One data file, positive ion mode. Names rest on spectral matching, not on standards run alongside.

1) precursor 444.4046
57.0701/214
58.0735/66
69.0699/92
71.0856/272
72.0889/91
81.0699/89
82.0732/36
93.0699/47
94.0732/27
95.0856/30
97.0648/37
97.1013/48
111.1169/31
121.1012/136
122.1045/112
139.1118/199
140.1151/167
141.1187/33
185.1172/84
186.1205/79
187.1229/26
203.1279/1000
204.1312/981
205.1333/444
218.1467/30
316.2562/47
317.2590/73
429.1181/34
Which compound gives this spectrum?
Ion C26H54NO4+, likely [M+NH4]+ of C26H50O4; structure open. Likely class: Fatty Acyls. Elutes at 8.2 min.
Candidates for C26H50O4 [M+NH4]+, with the chance of each: bis (2ethylhexyl) sebacate, CCCCC(CC)COC(=O)CCCCCCCCC(=O)OCC(CC)CCCC, p=0.07 | Dioctyl sebacate, CCCCCCCCOC(=O)CCCCCCCCC(=O)OCCCCCCCC, p=0.07 | bis(6-methylheptyl) decanedioate, CC(C)CCCCCOC(=O)CCCCCCCCC(=O)OCCCCCC(C)C, p=0.04 | 10-O-(2-ethylhexyl) 1-O-octyl decanedioate, CCCCCCCCOC(=O)CCCCCCCCC(=O)OCC(CC)CCCC, p=0.04 | something else, p=0.78

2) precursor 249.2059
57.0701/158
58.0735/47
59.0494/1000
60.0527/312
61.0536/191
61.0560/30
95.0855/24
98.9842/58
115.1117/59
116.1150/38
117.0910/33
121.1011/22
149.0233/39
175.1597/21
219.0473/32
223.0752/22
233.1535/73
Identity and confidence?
Fragments: 115.1117 C7H15O+, 59.0494 C3H7O+, 57.0701 C4H9+. Ion C13H29O4+, likely [M+H]+ of C13H28O4; structure open. Likely class: Organooxygen compounds. Elutes at 8.0 min.
Candidates for C13H28O4 [M+H]+, with the chance of each: 3-[3-(3-butoxypropoxy)propoxy]propan-1-ol, CCCCOCCCOCCCOCCCO, p=0.07 | Tri(propylene glycol) butyl ether, CCCCOCC(C)OCC(C)OCC(C)O, p=0.04 | something else, p=0.89

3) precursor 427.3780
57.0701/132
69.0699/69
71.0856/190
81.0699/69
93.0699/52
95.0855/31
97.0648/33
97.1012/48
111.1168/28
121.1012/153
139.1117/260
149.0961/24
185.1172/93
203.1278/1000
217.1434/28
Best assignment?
Main product ions: 203.1278 C10H19O4+, 139.1117 C9H15O+. Ion C26H51O4+, likely [M+H]+ of C26H50O4; structure open. Likely class: Fatty Acyls. Elutes at 8.3 min.
Candidates for C26H50O4 [M+H]+, with the chance of each: bis (2ethylhexyl) sebacate, CCCCC(CC)COC(=O)CCCCCCCCC(=O)OCC(CC)CCCC, p=0.11 | Dioctyl sebacate, CCCCCCCCOC(=O)CCCCCCCCC(=O)OCCCCCCCC, p=0.08 | something else, p=0.81

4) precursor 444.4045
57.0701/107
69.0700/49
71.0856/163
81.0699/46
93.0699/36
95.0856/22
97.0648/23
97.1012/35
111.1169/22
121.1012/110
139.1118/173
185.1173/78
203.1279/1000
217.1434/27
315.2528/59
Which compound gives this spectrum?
Fragment formulas: 203.1279 C10H19O4+, 139.1118 C9H15O+, 71.0856 C5H11+. Ion C26H54NO4+, likely [M+NH4]+ of C26H50O4; structure open. Likely class: Fatty Acyls. Elutes at 8.2 min.
Candidates for C26H50O4 [M+NH4]+, with the chance of each: bis (2ethylhexyl) sebacate, CCCCC(CC)COC(=O)CCCCCCCCC(=O)OCC(CC)CCCC, p=0.22 | Dioctyl sebacate, CCCCCCCCOC(=O)CCCCCCCCC(=O)OCCCCCCCC, p=0.08 | something else, p=0.70

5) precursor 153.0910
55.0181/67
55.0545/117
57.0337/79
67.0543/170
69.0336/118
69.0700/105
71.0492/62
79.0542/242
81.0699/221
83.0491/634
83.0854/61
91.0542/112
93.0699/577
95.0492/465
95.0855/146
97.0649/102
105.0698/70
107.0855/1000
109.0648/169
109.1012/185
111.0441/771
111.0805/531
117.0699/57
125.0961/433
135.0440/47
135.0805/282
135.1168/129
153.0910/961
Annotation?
Fragments: 111.0441 C6H7O2+, 107.0855 C8H11+, 93.0699 C7H9+, 83.0491 C5H7O+. Ion formula C9H13O2+; adduct and structure open. Elutes at 7.6 min.

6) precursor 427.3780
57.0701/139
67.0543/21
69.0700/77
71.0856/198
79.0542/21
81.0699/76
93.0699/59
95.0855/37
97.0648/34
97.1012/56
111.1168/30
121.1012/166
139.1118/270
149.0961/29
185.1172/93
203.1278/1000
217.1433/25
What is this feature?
Assigned ions: 203.1278 C10H19O4+, 139.1118 C9H15O+, 121.1012 C9H13+, 71.0856 C5H11+. Ion C26H51O4+, likely [M+H]+ of C26H50O4; structure open. Likely class: Fatty Acyls. Elutes at 8.1 min.
Candidates for C26H50O4 [M+H]+, with the chance of each: bis (2ethylhexyl) sebacate, CCCCC(CC)COC(=O)CCCCCCCCC(=O)OCC(CC)CCCC, p=0.11 | Dioctyl sebacate, CCCCCCCCOC(=O)CCCCCCCCC(=O)OCCCCCCCC, p=0.08 | something else, p=0.81

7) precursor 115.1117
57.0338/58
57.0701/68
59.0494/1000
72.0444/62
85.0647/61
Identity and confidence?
Ion C7H15O+, likely [M+H]+ of C7H14O; structure open. Elutes at 8.0 min.
Candidates for C7H14O [M+H]+, with the chance of each: Heptanal, CCCCCCC=O, p=0.41 | 2-ethyl-3-propan-2-yloxirane, CCC1OC1C(C)C, p=0.09 | 2,2,4,4-tetramethyloxetane, CC1(C)CC(C)(C)O1, p=0.07 | something else, p=0.43

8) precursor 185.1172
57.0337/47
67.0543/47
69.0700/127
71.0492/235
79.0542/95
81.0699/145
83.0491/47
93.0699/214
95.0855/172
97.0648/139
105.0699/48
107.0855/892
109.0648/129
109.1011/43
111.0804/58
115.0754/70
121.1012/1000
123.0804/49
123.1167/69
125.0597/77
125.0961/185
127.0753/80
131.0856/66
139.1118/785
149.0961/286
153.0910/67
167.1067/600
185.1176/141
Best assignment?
Ion formula C10H17O3+; adduct and structure open. Elutes at 7.6 min.

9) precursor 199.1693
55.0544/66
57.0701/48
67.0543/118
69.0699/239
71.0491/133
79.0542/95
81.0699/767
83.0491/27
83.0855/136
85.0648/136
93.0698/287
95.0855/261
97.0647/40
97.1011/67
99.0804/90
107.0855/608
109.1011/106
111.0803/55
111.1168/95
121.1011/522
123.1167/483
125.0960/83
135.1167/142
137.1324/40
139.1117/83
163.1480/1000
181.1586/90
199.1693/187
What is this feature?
Fragment formulas: 163.1480 C12H19+, 107.0855 C8H11+, 81.0699 C6H9+. Ion formula C12H23O2+; adduct and structure open. Elutes at 7.8 min.

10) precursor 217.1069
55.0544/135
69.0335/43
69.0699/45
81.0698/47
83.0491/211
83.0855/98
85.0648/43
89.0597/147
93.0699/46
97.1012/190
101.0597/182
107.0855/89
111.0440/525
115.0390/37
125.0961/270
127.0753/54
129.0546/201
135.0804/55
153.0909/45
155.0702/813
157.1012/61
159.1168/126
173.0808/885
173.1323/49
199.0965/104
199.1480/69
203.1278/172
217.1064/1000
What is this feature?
Peaks explained: 173.0808 C8H13O4+, 155.0702 C8H11O3+. Ion formula C10H17O5+; adduct and structure open. Elutes at 7.7 min.

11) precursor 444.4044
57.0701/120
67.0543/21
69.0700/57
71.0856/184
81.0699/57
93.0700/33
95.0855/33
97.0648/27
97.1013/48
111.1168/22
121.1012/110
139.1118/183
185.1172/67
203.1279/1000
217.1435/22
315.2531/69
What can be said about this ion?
Ion C26H54NO4+, likely [M+NH4]+ of C26H50O4; structure open. Likely class: Fatty Acyls. Elutes at 8.0 min.
Candidates for C26H50O4 [M+NH4]+, with the chance of each: bis (2ethylhexyl) sebacate, CCCCC(CC)COC(=O)CCCCCCCCC(=O)OCC(CC)CCCC, p=0.22 | Dioctyl sebacate, CCCCCCCCOC(=O)CCCCCCCCC(=O)OCCCCCCCC, p=0.08 | something else, p=0.70

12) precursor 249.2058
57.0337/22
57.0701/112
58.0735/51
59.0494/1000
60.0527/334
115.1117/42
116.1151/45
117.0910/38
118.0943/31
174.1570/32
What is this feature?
Peaks explained: 115.1117 C7H15O+, 59.0494 C3H7O+, 57.0701 C4H9+. Ion C13H29O4+, likely [M+H]+ of C13H28O4; structure open. Likely class: Organooxygen compounds. Elutes at 7.9 min.
Candidates for C13H28O4 [M+H]+, with the chance of each: 3-[3-(3-butoxypropoxy)propoxy]propan-1-ol, CCCCOCCCOCCCOCCCO, p=0.07 | Tri(propylene glycol) butyl ether, CCCCOCC(C)OCC(C)OCC(C)O, p=0.04 | something else, p=0.89

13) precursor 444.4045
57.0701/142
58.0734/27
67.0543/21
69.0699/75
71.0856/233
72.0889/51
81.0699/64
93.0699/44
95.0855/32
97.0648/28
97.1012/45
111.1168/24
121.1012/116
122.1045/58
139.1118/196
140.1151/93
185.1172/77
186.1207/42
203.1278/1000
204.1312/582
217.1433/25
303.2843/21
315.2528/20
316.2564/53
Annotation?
Ion C26H54NO4+, likely [M+NH4]+ of C26H50O4; structure open. Likely class: Fatty Acyls. Elutes at 8.3 min.
Candidates for C26H50O4 [M+NH4]+, with the chance of each: bis (2ethylhexyl) sebacate, CCCCC(CC)COC(=O)CCCCCCCCC(=O)OCC(CC)CCCC, p=0.07 | Dioctyl sebacate, CCCCCCCCOC(=O)CCCCCCCCC(=O)OCCCCCCCC, p=0.07 | bis(6-methylheptyl) decanedioate, CC(C)CCCCCOC(=O)CCCCCCCCC(=O)OCCCCCC(C)C, p=0.04 | 10-O-(2-ethylhexyl) 1-O-octyl decanedioate, CCCCCCCCOC(=O)CCCCCCCCC(=O)OCC(CC)CCCC, p=0.04 | something else, p=0.78

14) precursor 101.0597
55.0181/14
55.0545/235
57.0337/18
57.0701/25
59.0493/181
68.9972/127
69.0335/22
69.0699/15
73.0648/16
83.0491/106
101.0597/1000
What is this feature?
Fragments: 83.0491 C5H7O+, 59.0493 C3H7O+, 57.0701 C4H9+, 55.0545 C4H7+. Ion C5H9O2+, likely [M+H]+ of C5H8O2; structure open. Elutes at 7.7 min.
Candidates, with the chance of each: 5-valerolactone, O=C1CCCCO1 as [M+H]+, p=0.17 | 4-Hydroxyisovaleric acid, CC(CO)CC(=O)O as [M+H-H2O]+, p=0.04 | Gamma-Valerolactone, CC1CCC(=O)O1 as [M+H]+, p=0.03 | something else, p=0.76

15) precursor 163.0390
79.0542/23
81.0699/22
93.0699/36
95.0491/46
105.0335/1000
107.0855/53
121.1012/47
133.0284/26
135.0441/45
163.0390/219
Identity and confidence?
Assigned ions: 135.0441 C8H7O2+, 105.0335 C7H5O+. Ion formula C9H7O3+; adduct and structure open. Elutes at 7.9 min.

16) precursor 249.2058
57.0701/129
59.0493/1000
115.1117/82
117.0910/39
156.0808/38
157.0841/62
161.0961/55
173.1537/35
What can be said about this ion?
Fragment formulas: 59.0493 C3H7O+, 57.0701 C4H9+. Ion C13H29O4+, likely [M+H]+ of C13H28O4; structure open. Likely class: Organooxygen compounds. Elutes at 8.1 min.
Candidates for C13H28O4 [M+H]+, with the chance of each: Tri(propylene glycol) butyl ether, CCCCOCC(C)OCC(C)OCC(C)O, p=0.11 | 2-[2-(2-butoxypropoxy)propoxy]propan-1-ol, CCCCOC(C)COC(C)COC(C)CO, p=0.04 | 3-[3-(3-butoxypropoxy)propoxy]propan-1-ol, CCCCOCCCOCCCOCCCO, p=0.03 | something else, p=0.82

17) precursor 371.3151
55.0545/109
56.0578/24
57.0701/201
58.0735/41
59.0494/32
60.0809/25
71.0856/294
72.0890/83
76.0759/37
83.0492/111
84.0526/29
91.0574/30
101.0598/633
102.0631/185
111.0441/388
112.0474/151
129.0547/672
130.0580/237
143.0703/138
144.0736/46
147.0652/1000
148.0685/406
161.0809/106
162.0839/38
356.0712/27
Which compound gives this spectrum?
Level 3: C22H42O4 | [M+H]+ | Di(2-ethylhexyl) adipate or isomer | CCCCC(CC)COC(=O)CCCCC(=O)OCC(CC)CCCC. (Lipids and lipid-like molecules / Fatty Acyls). Elutes at 8.0 min.

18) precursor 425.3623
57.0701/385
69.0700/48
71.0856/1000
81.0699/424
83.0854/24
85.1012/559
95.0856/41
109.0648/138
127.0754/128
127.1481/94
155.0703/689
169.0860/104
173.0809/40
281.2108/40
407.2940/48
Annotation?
Ion C26H49O4+, likely [M+H]+ of C26H48O4; structure open. Elutes at 8.3 min.
Candidates for C26H48O4 [M+H]+, with the chance of each: DINCH, CC(C)CCCCCCOC(=O)C1CCCCC1C(=O)OCCCCCCC(C)C, p=0.39 | CC(C)CCCCCCCCCCCCCCCOC(=O)C1CCCCC1C(=O)O, p=0.10 | something else, p=0.51

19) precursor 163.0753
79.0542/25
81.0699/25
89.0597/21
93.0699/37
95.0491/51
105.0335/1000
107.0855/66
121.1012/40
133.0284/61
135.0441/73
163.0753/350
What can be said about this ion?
Ion formula C10H11O2+; adduct and structure open. Elutes at 7.9 min.

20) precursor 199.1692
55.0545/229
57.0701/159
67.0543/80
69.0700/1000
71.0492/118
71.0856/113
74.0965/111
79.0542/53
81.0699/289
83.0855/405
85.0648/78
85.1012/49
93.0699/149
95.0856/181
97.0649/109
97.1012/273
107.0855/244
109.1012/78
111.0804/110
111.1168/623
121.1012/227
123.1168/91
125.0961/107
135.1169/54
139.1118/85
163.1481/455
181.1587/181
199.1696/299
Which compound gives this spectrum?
Main product ions: 163.1481 C12H19+, 111.1168 C8H15+, 83.0855 C6H11+, 69.0700 C5H9+. Ion C12H23O2+, likely [M+H]+ of C12H22O2; structure open. Elutes at 8.0 min.

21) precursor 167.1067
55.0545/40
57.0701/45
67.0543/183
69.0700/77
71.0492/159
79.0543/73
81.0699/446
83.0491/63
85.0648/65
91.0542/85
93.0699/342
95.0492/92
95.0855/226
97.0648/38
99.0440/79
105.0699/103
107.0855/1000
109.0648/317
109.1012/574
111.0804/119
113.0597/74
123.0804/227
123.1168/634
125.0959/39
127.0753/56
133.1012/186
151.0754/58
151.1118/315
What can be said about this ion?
Fragments: 123.1168 C9H15+, 109.1012 C8H13+, 109.0648 C7H9O+, 107.0855 C8H11+, 93.0699 C7H9+, 81.0699 C6H9+. Ion formula C10H15O2+; adduct and structure open. Elutes at 7.7 min.

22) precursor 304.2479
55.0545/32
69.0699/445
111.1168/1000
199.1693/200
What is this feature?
Ion formula C16H34NO4+; adduct and structure open. Likely class: Carboxylic acids and derivatives. Elutes at 8.3 min.

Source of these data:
Instrument: Q Exactive HF
Method: reverse phase, positive mode, data dependent acquisition, Q Exactive HF
Run type: pooled QC
Title: Komagataella phaffii metabolites RP MeOH
